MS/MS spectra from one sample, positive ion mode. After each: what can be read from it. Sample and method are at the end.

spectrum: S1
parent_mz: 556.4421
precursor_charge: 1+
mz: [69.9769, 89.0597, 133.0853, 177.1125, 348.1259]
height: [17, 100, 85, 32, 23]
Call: C28H62NO9+; most likely C28H58O9 as [M+NH4]+. No structure assigned. (p = 0.92). Elutes at 17.4 min. CE 30.
Chance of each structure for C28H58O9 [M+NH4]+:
- Octaethylene glycol monododecyl ether, CCCCCCCCCCCCOCCOCCOCCOCCOCCOCCOCCOCCO (43%)
- CCCCCCOCCOCCOCCOCCOCCOCCOCCOCCOCCCCCC (10%)
- CCCCCCCOCCOCCOCCOCCOCCOCCOCCOCCOCCCCC (8%)
- other (39%)
Peak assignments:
- 89.0597 C4H9O2+
- 133.0853 C6H13O3+
- 177.1125 C8H17O4+

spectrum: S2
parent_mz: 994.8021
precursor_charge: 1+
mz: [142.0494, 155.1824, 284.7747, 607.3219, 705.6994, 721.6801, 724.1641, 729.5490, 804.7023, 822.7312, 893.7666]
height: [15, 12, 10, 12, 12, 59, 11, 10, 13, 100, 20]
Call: Not annotated. Elutes at 17.4 min. CE 30.

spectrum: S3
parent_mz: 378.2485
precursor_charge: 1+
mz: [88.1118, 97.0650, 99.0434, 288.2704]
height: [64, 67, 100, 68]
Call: Composition C18H36NO7+; not identified further. (p = 0.93). Elutes at 17.4 min. CE 30.
Peak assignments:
- 88.1118 C5H14N+
- 97.0650 C6H9O+
- 99.0434 C5H7O2+

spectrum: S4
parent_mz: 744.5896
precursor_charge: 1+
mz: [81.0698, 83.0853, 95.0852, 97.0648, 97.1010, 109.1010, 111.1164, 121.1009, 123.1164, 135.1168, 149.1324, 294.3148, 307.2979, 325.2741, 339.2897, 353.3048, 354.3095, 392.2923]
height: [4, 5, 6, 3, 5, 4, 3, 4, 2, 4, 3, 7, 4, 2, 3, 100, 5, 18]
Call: Composition C42H83NO7P+; not identified further. (p = 1.00). Elutes at 17.4 min. CE 30.
Peak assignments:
- 81.0698 C6H9+
- 83.0853 C6H11+
- 95.0852 C7H11+
- 97.1010 C7H13+
- 109.1010 C8H13+
- 121.1009 C9H13+
- 135.1168 C10H15+
- 294.3148 C20H40N+
- 353.3048 C22H41O3+
- 392.2923 C20H43NO4P+

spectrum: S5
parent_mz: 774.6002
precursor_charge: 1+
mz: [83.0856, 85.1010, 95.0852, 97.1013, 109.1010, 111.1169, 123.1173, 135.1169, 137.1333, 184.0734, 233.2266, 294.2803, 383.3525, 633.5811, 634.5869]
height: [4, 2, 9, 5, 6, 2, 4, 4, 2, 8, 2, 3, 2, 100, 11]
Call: Composition C43H85NO8P+; not identified further. (p = 1.00). Elutes at 17.4 min. CE 30.
Peak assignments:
- 83.0856 C6H11+
- 95.0852 C7H11+
- 97.1013 C7H13+
- 109.1010 C8H13+
- 123.1173 C9H15+
- 184.0734 C5H15NO4P+
- 633.5811 C41H77O4+ (C2H8NO4P lost)

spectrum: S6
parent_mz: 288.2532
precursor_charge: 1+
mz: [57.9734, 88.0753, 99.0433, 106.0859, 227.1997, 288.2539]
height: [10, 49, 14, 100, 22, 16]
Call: Lauryl diethanolamide, CCCCCCCCCCCC(=O)N(CCO)CCO or a close isomer (C16H33NO3, [M+H]+). (p = 0.98). Elutes at 17.4 min. CE 30.
Chance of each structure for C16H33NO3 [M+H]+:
- Lauryl diethanolamide, CCCCCCCCCCCC(=O)N(CCO)CCO (16%)
- other (84%)
Peak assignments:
- 88.0753 C4H10NO+
- 99.0433 C5H7O2+ (C11H27NO lost)
- 106.0859 C4H12NO2+ (C12H22O lost)
- 227.1997 C14H27O2+ (C2H7NO lost)
- 288.2539 C16H34NO3+ (precursor)

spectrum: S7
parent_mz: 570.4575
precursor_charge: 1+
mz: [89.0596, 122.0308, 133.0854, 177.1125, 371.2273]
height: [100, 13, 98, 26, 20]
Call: C29H64NO9+; most likely C29H60O9 as [M+NH4]+. No structure assigned. (p = 0.95). Elutes at 17.4 min. CE 30.
Chance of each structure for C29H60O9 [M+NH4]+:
- CCCCCCCCCCCC(C)OCCOCCOCCOCCOCCOCCOCCOCCO (26%)
- CCCCCCCCCCCCCOCCOCCOCCOCCOCCOCCOCCOCCO (14%)
- CCCCCCCCCCC(CC)OCCOCCOCCOCCOCCOCCOCCOCCO (in silico) (4%)
- CCCCCCC(CCCCCC)OCCOCCOCCOCCOCCOCCOCCOCCO (in silico) (3%)
- other (53%)
Peak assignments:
- 89.0596 C4H9O2+
- 133.0854 C6H13O3+
- 177.1125 C8H17O4+
- 371.2273 C16H35O9+ (C13H29N lost)

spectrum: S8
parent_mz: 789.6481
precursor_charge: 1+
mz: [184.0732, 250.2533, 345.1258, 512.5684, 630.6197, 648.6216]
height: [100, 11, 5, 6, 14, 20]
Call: Composition C44H90N2O7P+; not identified further. (p = 0.92). Elutes at 17.5 min. CE 30.
Peak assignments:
- 184.0732 C5H15NO4P+
- 250.2533 C17H32N+

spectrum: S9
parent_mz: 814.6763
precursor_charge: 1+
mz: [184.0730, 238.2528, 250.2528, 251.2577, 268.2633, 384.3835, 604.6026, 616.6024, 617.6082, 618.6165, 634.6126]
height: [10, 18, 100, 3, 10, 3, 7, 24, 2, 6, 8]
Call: [M+H]+ of HexCer 41:1;O3, C47H91NO9. (p = 0.97). Elutes at 17.5 min. CE 30.
Peak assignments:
- 184.0730 C9H12O4+•
- 238.2528 C16H32N+
- 250.2528 C17H32N+
- 268.2633 C17H34NO+
- 604.6026 C40H78NO2+
- 616.6024 C41H78NO2+ (C6H14O7 lost)
- 618.6165 C41H80NO2+ (C6H12O7 lost)
- 634.6126 C41H80NO3+ (C6H12O6 lost)

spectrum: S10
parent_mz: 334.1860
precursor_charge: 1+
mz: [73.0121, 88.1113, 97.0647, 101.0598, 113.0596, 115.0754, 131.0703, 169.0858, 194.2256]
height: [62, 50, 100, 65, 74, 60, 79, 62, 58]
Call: Composition C15H28NO7+; not identified further. (p = 0.97). Elutes at 17.5 min. CE 30.
Peak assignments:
- 97.0647 C6H9O+
- 101.0598 C5H9O2+
- 113.0596 C6H9O2+
- 115.0754 C6H11O2+
- 131.0703 C6H11O3+
- 169.0858 C9H13O3+ (C6H15NO4 lost)

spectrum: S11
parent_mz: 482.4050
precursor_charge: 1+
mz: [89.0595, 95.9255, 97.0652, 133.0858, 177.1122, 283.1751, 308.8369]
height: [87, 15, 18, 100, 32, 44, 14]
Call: C25H56NO7+; most likely C25H52O7 as [M+NH4]+. No structure assigned. (p = 0.92). Elutes at 17.5 min. CE 30.
Chance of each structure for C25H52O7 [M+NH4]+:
- CCCCCCCCCCCCCOCCOCCOCCOCCOCCOCCO (28%)
- CCCCCCCCCCCC(C)OCCOCCOCCOCCOCCOCCO (in silico) (6%)
- other (66%)
Peak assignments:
- 97.0652 C6H9O+
- 283.1751 C12H27O7+ (C13H29N lost)

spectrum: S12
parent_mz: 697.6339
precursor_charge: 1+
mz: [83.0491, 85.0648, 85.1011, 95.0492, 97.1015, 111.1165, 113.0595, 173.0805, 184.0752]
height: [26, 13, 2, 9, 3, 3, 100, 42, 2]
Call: Ion C43H85O6+; neutral C43H84O6, RDBE 2; structure open. Elutes at 17.5 min. CE 30.
Peak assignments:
- 83.0491 C5H7O+
- 85.0648 C5H9O+
- 95.0492 C6H7O+
- 113.0595 C6H9O2+
- 173.0805 C8H13O4+

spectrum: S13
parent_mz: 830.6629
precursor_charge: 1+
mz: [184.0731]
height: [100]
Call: Composition C47H93NO8P+; not identified further. (p = 1.00). Elutes at 17.5 min. CE 30.
Peak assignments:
- 184.0731 C5H15NO4P+

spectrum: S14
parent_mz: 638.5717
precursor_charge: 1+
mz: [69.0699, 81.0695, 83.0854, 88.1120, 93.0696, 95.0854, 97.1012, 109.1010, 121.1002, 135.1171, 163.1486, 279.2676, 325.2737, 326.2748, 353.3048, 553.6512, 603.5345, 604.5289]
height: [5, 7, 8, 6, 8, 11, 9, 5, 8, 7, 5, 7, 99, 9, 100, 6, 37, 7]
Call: Lipid: DG 17:1_19:1 (C39H72O5, [M+NH4]+). Elutes at 17.5 min. CE 30.
Peak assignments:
- 69.0699 C5H9+
- 81.0695 C6H9+
- 83.0854 C6H11+
- 88.1120 C5H14N+
- 93.0696 C7H9+
- 95.0854 C7H11+
- 97.1012 C7H13+
- 109.1010 C8H13+
- 121.1002 C9H13+
- 135.1171 C10H15+
- 163.1486 C12H19+
- 279.2676 C19H35O+
- 325.2737 C20H37O3+
- 353.3048 C22H41O3+
- 603.5345 C39H71O4+ (H2O + NH3 lost)
- 604.5289 C38H70NO4+ (CH6O lost)

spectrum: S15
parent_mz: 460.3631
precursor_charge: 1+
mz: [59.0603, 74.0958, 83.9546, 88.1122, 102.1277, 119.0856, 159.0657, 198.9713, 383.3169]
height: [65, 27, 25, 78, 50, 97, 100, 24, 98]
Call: Composition C25H50NO6+; not identified further. (p = 0.97). Elutes at 17.5 min. CE 30.
Peak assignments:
- 119.0856 C9H11+
- 159.0657 C7H11O4+

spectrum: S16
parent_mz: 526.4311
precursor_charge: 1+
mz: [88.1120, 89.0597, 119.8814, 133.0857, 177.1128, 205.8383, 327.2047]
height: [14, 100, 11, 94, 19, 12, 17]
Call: C27H60NO8+; most likely C27H56O8 as [M+NH4]+. No structure assigned. Class: Organooxygen compounds. (p = 0.97). Elutes at 17.5 min. CE 30.
Chance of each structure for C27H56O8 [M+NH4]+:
- CCCCCCCCCCCCCOCCOCCOCCOCCOCCOCCOCCO (19%)
- CCCCCCCCCCCC(C)OCCOCCOCCOCCOCCOCCOCCO (in silico) (10%)
- other (71%)

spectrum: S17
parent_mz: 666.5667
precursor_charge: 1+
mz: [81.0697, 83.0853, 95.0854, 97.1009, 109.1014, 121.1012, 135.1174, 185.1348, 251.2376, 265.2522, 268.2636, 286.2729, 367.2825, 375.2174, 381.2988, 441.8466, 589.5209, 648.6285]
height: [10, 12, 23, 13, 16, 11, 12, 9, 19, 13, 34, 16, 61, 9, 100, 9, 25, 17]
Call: Composition C40H76NO6+; not identified further. Class: Glycerolipids. (p = 0.98). Elutes at 17.5 min. CE 30.
Peak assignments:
- 81.0697 C6H9+
- 83.0853 C6H11+
- 95.0854 C7H11+
- 97.1009 C7H13+
- 109.1014 C8H13+
- 121.1012 C9H13+
- 135.1174 C10H15+
- 265.2522 C18H33O+
- 268.2636 C17H34NO+
- 286.2729 C17H36NO2+
- 381.2988 C23H41O4+

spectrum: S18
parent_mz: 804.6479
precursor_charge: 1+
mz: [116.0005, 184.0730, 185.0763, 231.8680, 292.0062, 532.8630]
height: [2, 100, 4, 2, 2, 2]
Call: Level 3: PC 37:0 | C45H90NO8P | [M+H]+. Elutes at 17.5 min. CE 30.
Peak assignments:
- 184.0730 C5H15NO4P+

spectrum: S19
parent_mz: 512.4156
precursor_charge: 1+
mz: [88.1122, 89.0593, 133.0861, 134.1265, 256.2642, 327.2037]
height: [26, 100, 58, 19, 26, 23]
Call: Composition C26H58NO8+; not identified further. Class: Organooxygen compounds. (p = 0.99). Elutes at 17.5 min. CE 30.
Peak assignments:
- 89.0593 C4H9O2+
- 133.0861 C6H13O3+

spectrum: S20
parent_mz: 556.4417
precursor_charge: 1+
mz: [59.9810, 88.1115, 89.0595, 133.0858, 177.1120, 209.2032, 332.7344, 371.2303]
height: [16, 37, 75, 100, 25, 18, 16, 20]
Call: Composition C28H62NO9+; not identified further. (p = 1.00). Elutes at 17.5 min. CE 30.
Peak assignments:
- 89.0595 C4H9O2+
- 133.0858 C6H13O3+
- 177.1120 C8H17O4+

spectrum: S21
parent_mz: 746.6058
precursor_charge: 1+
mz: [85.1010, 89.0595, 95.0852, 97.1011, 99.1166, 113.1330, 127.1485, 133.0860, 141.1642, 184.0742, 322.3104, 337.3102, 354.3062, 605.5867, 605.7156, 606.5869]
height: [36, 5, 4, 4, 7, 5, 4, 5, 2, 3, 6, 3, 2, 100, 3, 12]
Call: Composition C42H85NO7P+; not identified further. (p = 1.00). Elutes at 17.5 min. CE 30.
Peak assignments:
- 85.1010 C6H13+
- 97.1011 C7H13+
- 99.1166 C7H15+
- 113.1330 C8H17+
- 322.3104 C21H40NO+
- 605.5867 C40H77O3+ (C2H8NO4P lost)

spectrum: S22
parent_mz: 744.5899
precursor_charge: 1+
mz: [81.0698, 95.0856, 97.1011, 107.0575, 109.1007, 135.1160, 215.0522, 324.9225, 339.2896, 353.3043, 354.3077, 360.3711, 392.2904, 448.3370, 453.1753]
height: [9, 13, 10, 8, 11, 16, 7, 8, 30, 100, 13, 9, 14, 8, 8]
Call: Composition C42H83NO7P+; not identified further. Class: Glycerophospholipids. (p = 1.00). Elutes at 17.5 min. CE 30.
Peak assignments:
- 81.0698 C6H9+
- 95.0856 C7H11+
- 97.1011 C7H13+
- 109.1007 C8H13+
- 135.1160 C10H15+
- 339.2896 C21H39O3+
- 353.3043 C22H41O3+
- 392.2904 C24H40O4+•

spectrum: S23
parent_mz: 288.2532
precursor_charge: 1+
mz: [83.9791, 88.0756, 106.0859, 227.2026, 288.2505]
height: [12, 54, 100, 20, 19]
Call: Lauryl diethanolamide, CCCCCCCCCCCC(=O)N(CCO)CCO or a close isomer (C16H33NO3, [M+H]+). (p = 0.99). Elutes at 17.5 min. CE 30.
Chance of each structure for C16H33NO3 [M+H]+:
- Lauryl diethanolamide, CCCCCCCCCCCC(=O)N(CCO)CCO (16%)
- other (84%)
Peak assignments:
- 88.0756 C4H10NO+
- 106.0859 C4H12NO2+ (C12H22O lost)
- 288.2505 C16H34NO3+ (precursor)

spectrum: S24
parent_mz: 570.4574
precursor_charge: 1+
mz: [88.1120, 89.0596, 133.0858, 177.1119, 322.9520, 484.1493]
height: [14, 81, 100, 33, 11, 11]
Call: C29H64NO9+; most likely C29H60O9 as [M+NH4]+. No structure assigned. Class: Organooxygen compounds. (p = 0.93). Elutes at 17.5 min. CE 30.
Chance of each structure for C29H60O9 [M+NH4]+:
- CCCCCCCCCCCC(C)OCCOCCOCCOCCOCCOCCOCCOCCO (26%)
- CCCCCCCCCCCCCOCCOCCOCCOCCOCCOCCOCCOCCO (14%)
- CCCCCCCCCCC(CC)OCCOCCOCCOCCOCCOCCOCCOCCO (in silico) (4%)
- CCCCCCC(CCCCCC)OCCOCCOCCOCCOCCOCCOCCOCCO (in silico) (3%)
- other (53%)
Peak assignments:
- 89.0596 C4H9O2+
- 133.0858 C6H13O3+
- 177.1119 C8H17O4+

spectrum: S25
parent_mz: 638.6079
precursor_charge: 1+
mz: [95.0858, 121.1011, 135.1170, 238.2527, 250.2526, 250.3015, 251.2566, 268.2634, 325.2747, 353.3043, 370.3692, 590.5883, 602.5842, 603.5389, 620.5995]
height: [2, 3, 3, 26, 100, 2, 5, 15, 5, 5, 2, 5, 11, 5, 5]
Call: Composition C40H80NO4+; not identified further. (p = 1.00). Elutes at 17.6 min. CE 30.
Peak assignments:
- 238.2527 C16H32N+
- 250.2526 C17H32N+
- 268.2634 C17H34NO+
- 353.3043 C22H41O3+

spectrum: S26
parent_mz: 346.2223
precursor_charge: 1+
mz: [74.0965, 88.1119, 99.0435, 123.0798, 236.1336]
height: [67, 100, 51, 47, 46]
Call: Best ion formula, uncertain: C17H32NO6+. (p = 0.90). Elutes at 17.6 min. CE 30.
Peak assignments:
- 74.0965 C4H12N+
- 88.1119 C5H14N+
- 99.0435 C5H7O2+
- 123.0798 C8H11O+

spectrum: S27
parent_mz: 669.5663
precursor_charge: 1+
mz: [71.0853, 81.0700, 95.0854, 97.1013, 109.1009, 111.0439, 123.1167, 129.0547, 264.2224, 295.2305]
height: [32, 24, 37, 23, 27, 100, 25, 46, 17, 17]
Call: C40H77O7+; most likely C40H76O7 as [M+H]+. No structure assigned. (p = 0.94). Elutes at 17.6 min. CE 30.
Peak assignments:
- 71.0853 C5H11+
- 81.0700 C6H9+
- 95.0854 C7H11+
- 97.1013 C7H13+
- 109.1009 C8H13+
- 111.0439 C6H7O2+
- 123.1167 C9H15+
- 129.0547 C6H9O3+

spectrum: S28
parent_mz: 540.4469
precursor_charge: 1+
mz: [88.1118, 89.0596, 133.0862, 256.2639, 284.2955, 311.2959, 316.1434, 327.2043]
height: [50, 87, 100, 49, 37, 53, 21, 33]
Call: Composition C28H62NO8+; not identified further. (p = 0.97). Elutes at 17.6 min. CE 30.
Peak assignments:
- 256.2639 C16H34NO+

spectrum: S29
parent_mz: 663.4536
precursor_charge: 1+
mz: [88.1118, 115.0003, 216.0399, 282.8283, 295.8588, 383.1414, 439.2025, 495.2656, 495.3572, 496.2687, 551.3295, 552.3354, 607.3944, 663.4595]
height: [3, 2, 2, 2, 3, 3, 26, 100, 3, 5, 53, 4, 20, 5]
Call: Tris(2,4-di-tert-butylphenyl)phosphate, C42H63O4P, [M+H]+, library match (level 2). SMILES CC(C)(C)c1cc(C(C)(C)C)ccc1OP(=O)(Oc1ccc(C(C)(C)C)cc1C(C)(C)C)Oc1ccc(C(C)(C)C)cc1C(C)(C)C. Elutes at 17.6 min. CE 30.
Peak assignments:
- 439.2025 C26H32O4P+
- 495.2656 C30H40O4P+ (C12H24 lost)
- 663.4595 C42H64O4P+ (precursor)

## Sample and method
Organism: Caenorhabditis elegans
MS platform: Thermo Orbitrap ID-X Tribrid
Study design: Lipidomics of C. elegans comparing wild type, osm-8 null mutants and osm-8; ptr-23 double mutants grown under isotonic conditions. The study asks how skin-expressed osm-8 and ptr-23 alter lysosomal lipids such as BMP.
Time: day 1 adult
Genotype: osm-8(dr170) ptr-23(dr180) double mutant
Method: positive mode lipidomics, C18
Material: whole worms (day 1 adults)
Medium: NGM plates with OP50, 51 mM NaCl
Study: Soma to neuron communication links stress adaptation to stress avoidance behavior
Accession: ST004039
